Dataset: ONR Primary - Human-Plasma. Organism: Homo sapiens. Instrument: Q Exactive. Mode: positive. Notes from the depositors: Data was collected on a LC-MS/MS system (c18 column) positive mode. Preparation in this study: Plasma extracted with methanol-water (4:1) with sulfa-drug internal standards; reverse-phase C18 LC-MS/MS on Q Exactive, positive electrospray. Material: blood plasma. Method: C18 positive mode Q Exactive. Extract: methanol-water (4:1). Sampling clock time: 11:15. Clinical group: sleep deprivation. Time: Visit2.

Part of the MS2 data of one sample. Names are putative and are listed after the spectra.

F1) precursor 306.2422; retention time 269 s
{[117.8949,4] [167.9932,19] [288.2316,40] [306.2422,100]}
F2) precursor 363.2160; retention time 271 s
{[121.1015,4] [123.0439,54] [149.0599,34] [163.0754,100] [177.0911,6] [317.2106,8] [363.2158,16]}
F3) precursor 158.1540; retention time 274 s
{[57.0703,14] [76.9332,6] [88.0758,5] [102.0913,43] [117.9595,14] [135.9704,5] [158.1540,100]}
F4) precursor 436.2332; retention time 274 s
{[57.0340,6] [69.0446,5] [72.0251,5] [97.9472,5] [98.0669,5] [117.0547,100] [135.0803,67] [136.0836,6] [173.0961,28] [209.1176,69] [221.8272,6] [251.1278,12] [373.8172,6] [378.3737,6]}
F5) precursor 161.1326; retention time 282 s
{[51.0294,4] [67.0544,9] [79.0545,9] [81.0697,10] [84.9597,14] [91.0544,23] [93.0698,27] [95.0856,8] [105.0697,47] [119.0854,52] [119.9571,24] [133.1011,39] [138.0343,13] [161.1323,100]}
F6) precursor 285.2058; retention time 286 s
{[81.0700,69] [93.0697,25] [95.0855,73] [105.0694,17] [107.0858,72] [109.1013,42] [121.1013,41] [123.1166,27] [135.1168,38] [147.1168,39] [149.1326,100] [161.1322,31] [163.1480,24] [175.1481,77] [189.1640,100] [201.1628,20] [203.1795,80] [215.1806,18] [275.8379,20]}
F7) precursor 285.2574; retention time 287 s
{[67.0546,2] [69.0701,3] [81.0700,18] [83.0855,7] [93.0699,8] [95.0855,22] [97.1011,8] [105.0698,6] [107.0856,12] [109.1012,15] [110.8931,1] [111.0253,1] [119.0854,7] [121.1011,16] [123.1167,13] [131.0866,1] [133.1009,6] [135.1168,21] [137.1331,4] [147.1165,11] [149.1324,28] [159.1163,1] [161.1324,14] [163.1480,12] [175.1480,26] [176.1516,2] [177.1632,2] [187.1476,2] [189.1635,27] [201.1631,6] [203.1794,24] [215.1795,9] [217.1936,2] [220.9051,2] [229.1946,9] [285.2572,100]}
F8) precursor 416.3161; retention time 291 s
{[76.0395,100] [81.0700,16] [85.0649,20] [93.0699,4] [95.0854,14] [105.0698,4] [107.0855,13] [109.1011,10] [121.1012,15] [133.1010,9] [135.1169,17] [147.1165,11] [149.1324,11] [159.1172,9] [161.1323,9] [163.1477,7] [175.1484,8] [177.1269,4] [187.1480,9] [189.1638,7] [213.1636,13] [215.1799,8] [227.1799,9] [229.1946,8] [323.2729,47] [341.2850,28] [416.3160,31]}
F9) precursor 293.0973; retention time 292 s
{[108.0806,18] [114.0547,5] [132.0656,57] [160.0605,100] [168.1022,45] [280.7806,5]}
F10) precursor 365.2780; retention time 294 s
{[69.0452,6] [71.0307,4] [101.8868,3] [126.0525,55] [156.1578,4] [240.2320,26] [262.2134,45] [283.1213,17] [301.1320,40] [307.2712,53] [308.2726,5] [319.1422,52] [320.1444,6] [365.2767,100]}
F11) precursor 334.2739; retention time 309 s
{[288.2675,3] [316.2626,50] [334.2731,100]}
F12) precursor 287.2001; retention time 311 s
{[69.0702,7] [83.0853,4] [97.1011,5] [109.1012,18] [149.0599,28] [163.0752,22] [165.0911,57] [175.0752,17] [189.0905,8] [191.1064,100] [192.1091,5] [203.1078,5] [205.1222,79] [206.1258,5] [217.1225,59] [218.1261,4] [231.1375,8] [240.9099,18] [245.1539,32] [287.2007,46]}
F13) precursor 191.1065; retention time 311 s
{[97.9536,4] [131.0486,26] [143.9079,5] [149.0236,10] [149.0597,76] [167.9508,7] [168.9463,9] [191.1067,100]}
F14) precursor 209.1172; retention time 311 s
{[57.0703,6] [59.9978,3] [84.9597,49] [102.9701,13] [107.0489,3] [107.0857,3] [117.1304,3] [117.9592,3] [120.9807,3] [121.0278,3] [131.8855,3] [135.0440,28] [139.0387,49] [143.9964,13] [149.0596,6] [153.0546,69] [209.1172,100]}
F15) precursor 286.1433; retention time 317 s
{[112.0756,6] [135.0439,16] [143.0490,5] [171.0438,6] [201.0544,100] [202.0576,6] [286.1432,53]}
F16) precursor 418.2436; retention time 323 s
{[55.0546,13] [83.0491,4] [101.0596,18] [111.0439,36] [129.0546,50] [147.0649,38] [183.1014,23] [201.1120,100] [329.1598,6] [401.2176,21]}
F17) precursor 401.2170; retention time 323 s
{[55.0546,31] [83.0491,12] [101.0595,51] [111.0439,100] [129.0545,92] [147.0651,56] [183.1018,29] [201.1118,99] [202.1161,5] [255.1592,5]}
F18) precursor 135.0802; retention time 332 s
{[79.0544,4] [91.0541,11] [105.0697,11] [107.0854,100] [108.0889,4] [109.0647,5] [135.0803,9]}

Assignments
F1 (306.2422): The ion is C19H32NO2+. (p = 0.98).
Peak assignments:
288.2316 C19H30NO+
306.2422 C19H32NO2+ (precursor)
F2 (363.2160): The ion is C21H31O5+. (p = 1.00).
Peak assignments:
121.1015 C9H13+
123.0439 C7H7O2+
149.0599 C9H9O2+
163.0754 C10H11O2+
177.0911 C11H13O2+
317.2106 C20H29O3+
363.2158 C21H31O5+ (precursor)
F3 (158.1540): Ion C9H20NO+, likely [M+H]+ of C9H19NO; structure open.
Peak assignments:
57.0703 C4H9+
88.0758 C4H10NO+
102.0913 C5H12NO+
158.1540 C9H20NO+ (precursor)
F4 (436.2332): Ion C23H34NO7+, likely [M+NH4]+ of C23H30O7; structure open. Class: Benzene and substituted derivatives. (p = 0.99).
Possible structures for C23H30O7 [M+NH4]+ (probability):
0.20 CC(=O)OCC(O)COc1ccc(C(C)(C)c2ccc(OCC(O)CO)cc2)cc1 (in silico)
0.04 CC(=O)OC(CO)COc1ccc(C(C)(C)c2ccc(OCC(O)CO)cc2)cc1 (in silico)
0.76 not listed
Peak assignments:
57.0340 C3H5O+
117.0547 C5H9O3+
135.0803 C9H11O+
173.0961 C12H13O+
209.1176 C12H17O3+
251.1278 C14H19O4+
F5 (161.1326): The ion is C12H17+. (p = 1.00).
Possible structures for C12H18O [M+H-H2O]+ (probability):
0.10 CC1(C)C2CC=C(C3(O)CC3)C1C2
0.08 2-ethenyl-6-ethylidenebicyclo[2.2.2]octan-2-ol, C=CC1(O)CC2CCC1C(=CC)C2
0.82 not listed
Peak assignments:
67.0544 C5H7+
79.0545 C6H7+
81.0697 C6H9+
91.0544 C7H7+
93.0698 C7H9+
95.0856 C7H11+
105.0697 C8H9+
119.0854 C9H11+
133.1011 C10H13+
161.1323 C12H17+ (precursor)
F6 (285.2058): The ion is C16H29O4+.
Peak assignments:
81.0700 C6H9+
93.0697 C7H9+
95.0855 C7H11+
105.0694 C8H9+
107.0858 C8H11+
109.1013 C8H13+
121.1013 C9H13+
123.1166 C9H15+
135.1168 C10H15+
147.1168 C11H15+
149.1326 C11H17+
163.1480 C12H19+
175.1481 C13H19+
189.1640 C14H21+
201.1628 C15H21+
203.1795 C15H23+
F7 (285.2574): The ion is C21H33+.
Possible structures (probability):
0.46 pregnanediol, CC(O)C1CCC2C3CCC4CC(O)CCC4(C)C3CCC12C as [M+H-2H2O]+
0.04 5alpha-pregnene-3beta-ol, C=CC1CCC2C3CCC4CC(O)CCC4(C)C3CCC12C as [M+H-H2O]+
0.50 not listed
Peak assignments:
67.0546 C5H7+
69.0701 C5H9+
81.0700 C6H9+
83.0855 C6H11+
93.0699 C7H9+
95.0855 C7H11+
97.1011 C7H13+
105.0698 C8H9+
107.0856 C8H11+
109.1012 C8H13+
119.0854 C9H11+
121.1011 C9H13+
123.1167 C9H15+
133.1009 C10H13+
135.1168 C10H15+
137.1331 C10H17+
147.1165 C11H15+
149.1324 C11H17+
159.1163 C12H15+
161.1324 C12H17+
163.1480 C12H19+
175.1480 C13H19+
177.1632 C13H21+
187.1476 C14H19+
189.1635 C14H21+
201.1631 C15H21+
203.1794 C15H23+
215.1795 C16H23+
229.1946 C17H25+
285.2572 C21H33+ (precursor)
F8 (416.3161): Glycolithocholic acid, C26H43NO4, [M+H-H2O]+, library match (level 2). SMILES CC(CCC(=O)NCC(=O)O)C1CCC2C3CCC4CC(O)CCC4(C)C3CCC12C.
Peak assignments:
76.0395 C2H6NO2+
81.0700 C6H9+
85.0649 C5H9O+
93.0699 C7H9+
95.0854 C7H11+
105.0698 C8H9+
107.0855 C8H11+
109.1011 C8H13+
121.1012 C9H13+
133.1010 C10H13+
135.1169 C10H15+
147.1165 C11H15+
149.1324 C11H17+
159.1172 C12H15+
161.1323 C12H17+
163.1477 C12H19+
177.1269 C12H17O+
187.1480 C14H19+
213.1636 C16H21+
215.1799 C16H23+
227.1799 C17H23+
323.2729 C24H35+
341.2850 C24H37O+
416.3160 C26H42NO3+ (precursor)
F9 (293.0973): C10H16N2O8, seen as [M+H]+; assigned to EDTA, O=C(O)CN(CCN(CC(=O)O)CC(=O)O)CC(=O)O. Class: Carboxylic acids and derivatives. (p = 0.91).
Possible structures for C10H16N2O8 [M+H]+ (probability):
0.91 EDTA, O=C(O)CN(CCN(CC(=O)O)CC(=O)O)CC(=O)O
0.09 not listed
Peak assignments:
108.0806 C7H10N+
114.0547 C5H8NO2+
132.0656 C5H10NO3+
160.0605 C6H10NO4+ (*CCN(CC(=O)O)CC(=O)O)
168.1022 C9H14NO2+
F10 (365.2780): [M+Na]+ of C19H38N2O3: Lauramidopropyl betaine, CCCCCCCCCCCC(=O)NCCC[N+](C)(C)CC(=O)[O-], or an isomer much like it. (p = 0.98).
Possible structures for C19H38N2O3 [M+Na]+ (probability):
0.98 Lauramidopropyl betaine, CCCCCCCCCCCC(=O)NCCC[N+](C)(C)CC(=O)[O-]
0.02 not listed
Peak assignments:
69.0452 C3H5N2+
126.0525 C4H9NNaO2+
240.2320 C15H30NO+
262.2134 C15H29NNaO+
307.2712 C17H36N2NaO+
365.2767 C19H38N2NaO3+ (precursor)
F11 (334.2739): The ion is C21H36NO2+.
Possible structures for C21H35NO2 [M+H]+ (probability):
0.07 Preubetain H, CC(O)CCCCCCCC1CC(O)C(Cc2ccccc2)N1C
0.04 CC(O)C1CCC2C3CCC4N(C)C(=O)CCC4(C)C3CCC12C
0.04 Preubetain I, CCC(O)CCCCCCC1CC(O)C(Cc2ccccc2)N1C
0.85 not listed
Peak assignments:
288.2675 C20H34N+
316.2626 C21H34NO+
334.2731 C21H36NO2+ (precursor)
F12 (287.2001): The ion is C19H27O2+. Class: Prenol lipids.
Peak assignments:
69.0702 C5H9+
83.0853 C6H11+
97.1011 C7H13+
109.1012 C8H13+
149.0599 C9H9O2+
163.0752 C10H11O2+
165.0911 C10H13O2+
175.0752 C11H11O2+
189.0905 C12H13O2+
191.1064 C12H15O2+
205.1222 C13H17O2+
217.1225 C14H17O2+
231.1375 C15H19O2+
245.1539 C16H21O2+
287.2007 C19H27O2+ (precursor)
F13 (191.1065): The ion is C12H15O2+.
Possible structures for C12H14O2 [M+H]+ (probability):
0.45 Propyl cinnamate, CCCOC(=O)C=Cc1ccccc1
0.20 Isopropyl cinnamate, CC(C)OC(=O)C=Cc1ccccc1
0.35 not listed
Peak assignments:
131.0486 C9H7O+
149.0597 C9H9O2+
191.1067 C12H15O2+ (precursor)
F14 (209.1172): The ion is C12H17O3+. (p = 1.00).
Possible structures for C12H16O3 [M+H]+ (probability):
0.11 1-(2,4-dihydroxyphenyl)-3-methylpentan-1-one, CCC(C)CC(=O)c1ccc(O)cc1O
0.03 1-(2,4-dihydroxyphenyl)-3,3-dimethylbutan-1-one, CC(C)(C)CC(=O)c1ccc(O)cc1O
0.86 not listed
Peak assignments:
57.0703 C4H9+
107.0489 C7H7O+
107.0857 C8H11+
121.0278 C7H5O2+
135.0440 C8H7O2+
139.0387 C7H7O3+
149.0596 C9H9O2+
153.0546 C8H9O3+
209.1172 C12H17O3+ (precursor)
F15 (286.1433): [M+H]+ of Piperine (C17H19NO3); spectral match. O1COc2cc(C=CC=CC(=O)N3CCCCC3)ccc21.
Peak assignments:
112.0756 C6H10NO+ (*C(=O)N1CCCCC1)
135.0439 C8H7O2+
143.0490 C10H7O+
171.0438 C11H7O2+
201.0544 C12H9O3+ (*C(=O)C=CC=Cc1ccc2c(c1)OCO2)
286.1432 C17H20NO3+ (precursor)
F16 (418.2436): The ion is C20H36NO8+.
Peak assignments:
55.0546 C4H7+
83.0491 C5H7O+
101.0596 C5H9O2+
111.0439 C6H7O2+
129.0546 C6H9O3+
147.0649 C6H11O4+
183.1014 C10H15O3+
201.1120 C10H17O4+
329.1598 C16H25O7+
401.2176 C20H33O8+
F17 (401.2170): The ion is C20H33O8+. Class: Carboxylic acids and derivatives. (p = 1.00).
Peak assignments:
55.0546 C4H7+
83.0491 C5H7O+
101.0595 C5H9O2+
111.0439 C6H7O2+
129.0545 C6H9O3+
147.0651 C6H11O4+
183.1018 C10H15O3+
201.1118 C10H17O4+
255.1592 C14H23O4+
F18 (135.0802): The ion is C9H11O+. Class: Benzene and substituted derivatives. (p = 1.00).
Peak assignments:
79.0544 C6H7+
91.0541 C7H7+
105.0697 C8H9+
107.0854 C8H11+
109.0647 C7H9O+
135.0803 C9H11O+ (precursor)
